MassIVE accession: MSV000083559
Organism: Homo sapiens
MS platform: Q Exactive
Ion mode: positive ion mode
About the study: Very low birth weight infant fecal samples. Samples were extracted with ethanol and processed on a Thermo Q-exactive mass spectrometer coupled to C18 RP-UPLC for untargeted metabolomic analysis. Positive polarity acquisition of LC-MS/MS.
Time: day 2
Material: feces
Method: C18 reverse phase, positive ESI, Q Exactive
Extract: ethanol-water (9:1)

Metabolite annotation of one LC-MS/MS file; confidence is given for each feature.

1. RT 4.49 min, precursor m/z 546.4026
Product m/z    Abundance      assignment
57.070         16             C4H9+
71.086         38             C5H11+
85.101         23             C6H13+
87.044         12             C4H7O2+
89.060         100
104.107        8
121.065        32             C8H9O+
133.086        63
147.081        9              C10H11O+
165.091        21             C10H13O2+
177.112        16
209.117        8              C12H17O3+
247.206        18             C17H27O+
291.231        22             C19H31O2+
292.235        4
335.258        5
403.233        10             C20H35O8+
529.374        7              C29H53O8+
-> The ion is C29H56NO8+. Class: Phenol ethers.

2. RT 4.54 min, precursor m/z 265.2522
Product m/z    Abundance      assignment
55.055         22             C4H7+
57.070         20             C4H9+
67.055         23             C5H7+
69.070         51             C5H9+
81.070         43             C6H9+
83.086         44             C6H11+
93.070         16             C7H9+
95.086         51             C7H11+
97.101         45             C7H13+
107.086        16             C8H11+
109.101        35             C8H13+
111.117        20             C8H15+
121.101        37             C9H13+
123.117        15             C9H15+
135.117        36             C10H15+
149.133        24             C11H17+
247.242        53             C18H31+
265.252        100            C18H33O+ precursor
-> The ion is C18H33O+. Class: Fatty Acyls.

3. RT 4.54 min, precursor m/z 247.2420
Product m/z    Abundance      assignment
67.055         19             C5H7+
69.070         13             C5H9+
79.054         12             C6H7+
81.070         35             C6H9+
83.086         9              C6H11+
93.070         27             C7H9+
95.086         38             C7H11+
107.086        28             C8H11+
109.101        25             C8H13+
121.101        48             C9H13+
123.117        12             C9H15+
124.087        41
135.117        47             C10H15+
149.133        37             C11H17+
163.148        25             C12H19+
177.164        14             C13H21+
191.179        13             C14H23+
247.242        100            C18H31+ precursor
-> The ion is C18H31+.

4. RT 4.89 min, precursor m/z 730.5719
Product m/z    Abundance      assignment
57.070         40             C4H9+
69.070         5              C5H9+
71.086         47             C5H11+
73.029         25             C3H5O2+
73.065         8              C4H9O+
83.086         6              C6H11+
85.101         37             C6H13+
86.097         8              C5H12N+
87.044         18             C4H7O2+
89.060         100
97.101         5              C7H13+
103.039        9              C4H7O3+
117.091        12             C6H13O2+
131.070        6              C6H11O3+
133.086        56
177.112        16
184.073        86             C5H15NO4P+
227.128        7              C12H19O4+
-> Formula only (level 4): ion C41H81NO7P+; adduct uncertain.

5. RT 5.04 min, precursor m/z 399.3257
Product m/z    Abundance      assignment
57.070         32             C4H9+
69.070         22             C5H9+
71.086         16             C5H11+
81.070         39             C6H9+
83.049         15             C5H7O+
83.086         24             C6H11+
93.070         14             C7H9+
95.086         33             C7H11+
97.065         59             C6H9O+
107.086        18             C8H11+
109.065        38             C7H9O+
109.101        26             C8H13+
121.101        19             C9H13+
161.096        15             C11H13O+
199.073        23
311.294        18             C20H39O2+
381.315        36             C27H41O+
399.327        100            C27H43O2+ precursor
-> C27H43O2+; most likely C27H42O2 as [M+H]+. No structure assigned. Class: Steroids and steroid derivatives.
Chance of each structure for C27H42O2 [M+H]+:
  3-oxocholest-4-en-26-al, CC(C=O)CCCC(C)C1CCC2C3CCC4=CC(=O)CCC4(C)C3CCC12C: 0.16
  CC(C)CCC(=O)C(C)C1CCC2C3CCC4=CC(=O)CCC4(C)C3CCC12C: 0.07
  Cholest-4-ene-3,24-dione, CC(C)C(=O)CCC(C)C1CCC2C3CCC4=CC(=O)CCC4(C)C3CCC12C: 0.06
  C=CC(C)(C)C(O)C(C)C1CCC2C3CCC4=CC(=O)CCC4(C)C3CCC12C: 0.04
  not listed: 0.67
